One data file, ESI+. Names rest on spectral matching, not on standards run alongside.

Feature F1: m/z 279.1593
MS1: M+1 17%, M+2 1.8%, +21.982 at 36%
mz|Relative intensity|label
57.0707|18|C4H9+
101.0603|2|
149.0236|100|C8H5O3+
167.0341|6|C8H7O4+
191.0705|14|C11H11O3+ (C5H12O lost)
209.0811|20|C11H13O4+ (C5H10 lost)
Assignment: Ion C16H23O4+, likely [M+H]+ of C16H22O4; structure open. Class: Benzene and substituted derivatives. RT = 10.3 min Energy setting: 27.5.
Ranked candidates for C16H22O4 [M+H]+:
- 2-O-pentan-2-yl 1-O-propyl benzene-1,2-dicarboxylate, CCCOC(=O)c1ccccc1C(=O)OC(C)CCC (0.06)
- Dibutyl phthalate, CCCCOC(=O)c1ccccc1C(=O)OCCCC (0.04)
- Diisobutyl phthalate, CC(C)COC(=O)c1ccccc1C(=O)OCC(C)C (0.03)
- not listed (0.87)

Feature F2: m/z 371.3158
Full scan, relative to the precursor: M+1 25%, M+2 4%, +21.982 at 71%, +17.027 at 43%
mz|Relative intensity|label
57.0708|16|C4H9+
71.0863|36|C5H11+
91.0580|15|
97.0060|9|
97.0090|9|
101.0603|36|C5H9O2+
107.9674|12|
111.0446|40|C6H7O2+
129.0550|100|C6H9O3+
147.0655|92|C6H11O4+
171.1016|23|
189.1125|11|
231.1596|10|
285.0102|12|
Assignment: Level 3: C22H42O4 | [M+H]+ | Di(2-ethylhexyl) adipate or isomer | CCCCC(CC)COC(=O)CCCCC(=O)OCC(CC)CCCC. (Fatty Acyls). RT = 10.5 min Energy setting: 27.5.

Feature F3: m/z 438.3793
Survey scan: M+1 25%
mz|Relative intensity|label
80.9485|26|
89.0603|87|
90.9773|24|
97.0066|9|
107.0708|9|C4H11O3+
107.9672|11|
128.9538|9|
133.0862|100|
149.1176|13|C7H17O3+
151.0968|10|C6H15O4+
158.9645|14|
177.1124|18|
216.9231|10|
239.1492|62|C10H23O6+
Assignment: Ion C23H52NO6+, likely [M+NH4]+ of C23H48O6; structure open. Class: Organooxygen compounds. RT = 10.4 min Energy setting: 27.5.
Ranked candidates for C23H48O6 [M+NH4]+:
- 2-[2-[2-[2-(2-tridecoxyethoxy)ethoxy]ethoxy]ethoxy]ethanol, CCCCCCCCCCCCCOCCOCCOCCOCCOCCO (0.30)
- CCCCCCCCCCCC(C)OCCOCCOCCOCCOCCO (in silico) (0.07)
- not listed (0.63)

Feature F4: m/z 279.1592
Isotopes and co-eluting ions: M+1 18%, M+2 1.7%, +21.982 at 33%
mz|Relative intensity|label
57.0708|20|C4H9+
149.0236|100|C8H5O3+
167.0342|6|C8H7O4+
191.0706|15|C11H11O3+ (C5H12O lost)
209.0812|20|C11H13O4+ (C5H10 lost)
Assignment: Ion C16H23O4+, likely [M+H]+ of C16H22O4; structure open. Class: Benzene and substituted derivatives. RT = 10.5 min Energy setting: 27.5.
Ranked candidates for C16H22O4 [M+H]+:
- 2-O-pentan-2-yl 1-O-propyl benzene-1,2-dicarboxylate, CCCOC(=O)c1ccccc1C(=O)OC(C)CCC (0.06)
- Dibutyl phthalate, CCCCOC(=O)c1ccccc1C(=O)OCCCC (0.04)
- Diisobutyl phthalate, CC(C)COC(=O)c1ccccc1C(=O)OCC(C)C (0.03)
- not listed (0.87)

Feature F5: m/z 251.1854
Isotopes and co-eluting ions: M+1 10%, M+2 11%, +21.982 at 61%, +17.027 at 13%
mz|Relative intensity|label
57.0344|7|C3H5O+
59.0500|100|C3H7O+
61.0656|4|
83.0862|6|C6H11+
89.0604|7|C4H9O2+
98.9847|46|
101.0966|34|C6H13O+
117.0914|21|C6H13O2+
137.0963|4|C9H13O+
149.0235|5|
153.0700|8|
159.0419|12|
233.0363|4|
233.1902|4|
Assignment: Ion C12H27O5+, likely [M+H]+ of C12H26O5; structure open. Class: Organooxygen compounds. RT = 10.5 min Energy setting: 27.5.
Ranked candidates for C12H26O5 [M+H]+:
- Tetrapropylene glycol, CC(O)COC(C)COC(C)COC(C)CO (0.31)
- 1-[2-[2-(2-hydroxypropoxy)propoxy]propoxy]propan-2-ol, CC(O)COCC(C)OCC(C)OCC(C)O (0.06)
- 3-[3-[3-(3-hydroxypropoxy)propoxy]propoxy]propan-1-ol, OCCCOCCCOCCCOCCCO (0.05)
- CC(O)COC(C)COCC(C)OCC(C)O (0.03)
- not listed (0.55)

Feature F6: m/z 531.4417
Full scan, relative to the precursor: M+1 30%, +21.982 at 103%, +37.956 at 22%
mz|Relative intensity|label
57.0707|100|C4H9+
59.0499|4|C3H7O+
59.0540|5|
71.0863|100|C5H11+
85.1018|72|C6H13+
97.0070|14|
99.1174|9|C7H15+
105.0008|6|
113.1327|9|C8H17+
147.0476|6|
149.0236|35|C8H5O3+
209.0812|10|C11H13O4+
257.8840|4|
328.9069|4|
Assignment: Ion formula probably C34H59O4+. Class: Benzene and substituted derivatives. RT = 10.4 min Energy setting: 27.5.

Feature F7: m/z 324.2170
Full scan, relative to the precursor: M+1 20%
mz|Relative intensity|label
57.0707|40|C4H9+
59.0500|31|C3H7O+
80.9485|24|
87.0447|19|C4H7O2+
89.0603|27|
97.0085|74|
101.0603|45|C5H9O2+
101.0966|29|C6H13O+
115.0757|18|C6H11O2+
117.0914|14|C6H13O2+
145.1226|16|C8H17O2+
149.0237|100|C8H5O3+
209.0818|14|C11H13O4+
228.7958|20|
Assignment: Ion formula C18H30NO4+; adduct and structure open. RT = 10.5 min Energy setting: 27.5.
Ranked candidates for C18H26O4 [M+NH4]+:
- 2-O-heptyl 1-O-propyl benzene-1,2-dicarboxylate, CCCCCCCOC(=O)c1ccccc1C(=O)OCCC (0.11)
- 4-O-heptyl 1-O-propyl benzene-1,4-dicarboxylate, CCCCCCCOC(=O)c1ccc(C(=O)OCCC)cc1 (0.05)
- CCCOC(=O)c1ccccc1C(=O)OC(C(C)C)C(C)C (0.04)
- not listed (0.80)

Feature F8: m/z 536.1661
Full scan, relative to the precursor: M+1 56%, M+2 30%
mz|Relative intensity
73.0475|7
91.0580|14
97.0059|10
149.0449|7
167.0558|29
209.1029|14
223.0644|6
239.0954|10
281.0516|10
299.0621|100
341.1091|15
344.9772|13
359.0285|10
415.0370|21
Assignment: Not annotated. RT = 10.5 min Energy setting: 27.5.

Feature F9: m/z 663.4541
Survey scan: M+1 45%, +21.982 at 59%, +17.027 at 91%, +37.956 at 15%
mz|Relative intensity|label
55.0295|6|
57.0707|3|
383.1410|4|C22H24O4P+
439.2040|27|C26H32O4P+
495.2669|100|C30H40O4P+
551.3295|37|C34H48O4P+
555.3243|10|
607.3918|8|C38H56O4P+ (C4H8 lost)
611.3869|5|
Assignment: C42H63O4P, seen as [M+H]+. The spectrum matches Tris(2,4-di-tert-butylphenyl)phosphate, CC(C)(C)c1ccc(OP(=O)(Oc2ccc(C(C)(C)C)cc2C(C)(C)C)Oc2ccc(C(C)(C)C)cc2C(C)(C)C)c(C(C)(C)C)c1 (MSI level 2). Isomers are not excluded. Compound class: Organic acids and derivatives > Organic phosphoric acids and derivatives. RT = 10.5 min Energy setting: 27.5.

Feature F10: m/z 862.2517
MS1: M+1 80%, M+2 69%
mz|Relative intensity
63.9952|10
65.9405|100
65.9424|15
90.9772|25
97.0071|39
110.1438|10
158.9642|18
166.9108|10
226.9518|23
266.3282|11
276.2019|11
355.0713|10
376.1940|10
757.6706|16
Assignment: No annotation. RT = 10.4 min Energy setting: 27.5.

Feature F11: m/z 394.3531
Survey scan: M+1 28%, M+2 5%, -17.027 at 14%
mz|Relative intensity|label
52.9204|5|
57.0706|7|C4H9+
71.0863|8|C5H11+
80.9485|13|
89.0603|89|
97.0051|12|
97.0084|26|
107.0707|13|C4H11O3+
133.0862|55|
149.1174|14|C7H17O3+
151.0968|10|C6H15O4+
156.9940|5|
177.1125|15|
195.1229|100|C8H19O5+
Assignment: Ion C21H48NO5+, likely [M+NH4]+ of C21H44O5; structure open. Class: Organooxygen compounds. RT = 10.4 min Energy setting: 27.5.
Ranked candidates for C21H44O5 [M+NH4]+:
- 2-[2-[2-(2-tridecoxyethoxy)ethoxy]ethoxy]ethanol, CCCCCCCCCCCCCOCCOCCOCCOCCO (0.13)
- 2-[2-[2-(2-tridecan-7-yloxyethoxy)ethoxy]ethoxy]ethanol, CCCCCCC(CCCCCC)OCCOCCOCCOCCO (0.06)
- CCCCCCCCCCCC(C)OCCOCCOCCOCCO (in silico) (0.04)
- not listed (0.77)

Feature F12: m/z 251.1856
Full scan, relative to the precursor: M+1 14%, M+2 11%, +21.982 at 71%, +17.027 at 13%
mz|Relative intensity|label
57.0344|6|C3H5O+
59.0500|100|C3H7O+
83.0862|6|C6H11+
89.0604|6|C4H9O2+
95.0497|4|C6H7O+
97.0084|5|
98.9847|56|
101.0966|38|C6H13O+
117.0914|24|C6H13O2+
149.0235|5|
153.0702|7|
159.0418|15|
191.1050|4|
233.0365|5|
Assignment: Ion C12H27O5+, likely [M+H]+ of C12H26O5; structure open. Class: Organooxygen compounds. RT = 10.4 min Energy setting: 27.5.
Ranked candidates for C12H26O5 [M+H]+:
- Tetrapropylene glycol, CC(O)COC(C)COC(C)COC(C)CO (0.31)
- 1-[2-[2-(2-hydroxypropoxy)propoxy]propoxy]propan-2-ol, CC(O)COCC(C)OCC(C)OCC(C)O (0.06)
- 3-[3-[3-(3-hydroxypropoxy)propoxy]propoxy]propan-1-ol, OCCCOCCCOCCCOCCCO (0.05)
- CC(O)COC(C)COCC(C)OCC(C)O (0.03)
- not listed (0.55)

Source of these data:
Sample origin: Homo sapiens
MS platform: Thermo Q Exactive Orbitrap
Material: Adipocyte spheroids
Method: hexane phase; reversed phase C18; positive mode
Treatment: adipogenic differentiation cocktail
Time: day 19
Extract: hexane phase
Strain: TERT-hWA
Dataset: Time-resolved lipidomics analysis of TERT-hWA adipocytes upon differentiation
